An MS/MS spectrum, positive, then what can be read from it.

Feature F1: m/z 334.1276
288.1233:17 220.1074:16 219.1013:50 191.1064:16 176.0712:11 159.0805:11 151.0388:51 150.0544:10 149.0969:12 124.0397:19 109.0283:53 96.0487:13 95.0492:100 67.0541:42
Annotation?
Likely formula C17H19NO6 ([M+H]+, ion C17H20NO6+). tR 391 s.
Candidates for C17H19NO6 [M+H]+, with the chance of each: CC=CC=CC(O)=C1C(=O)C2(C)C(=O)C(C)(O)C1C1OC(=O)NC12 (in silico) 13%; other 87%
Peaks: 67.0541 = C5H7+; 95.0492 = C6H7O+; 109.0283 = C6H5O2+; 124.0397 = C6H6NO2+; 149.0969 = C10H13O+; 150.0544 = C8H8NO2+; 151.0388 = C8H7O3+; 159.0805 = C11H11O+; 176.0712 = C10H10NO2+; 191.1064 = C12H15O2+; 219.1013 = C13H15O3+; 288.1233 = C16H18NO4+ (CH2O2 lost)

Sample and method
Organism or sample type: Penicillium chrysogenum
Acquired on: impact II
Preparation in this study: Fungal extracts analyzed on a Bruker Impact II QTOF mass spectrometer.
Sample: material: fungal extract
Title: Set of Amazonian fungal strains part 3
Accession: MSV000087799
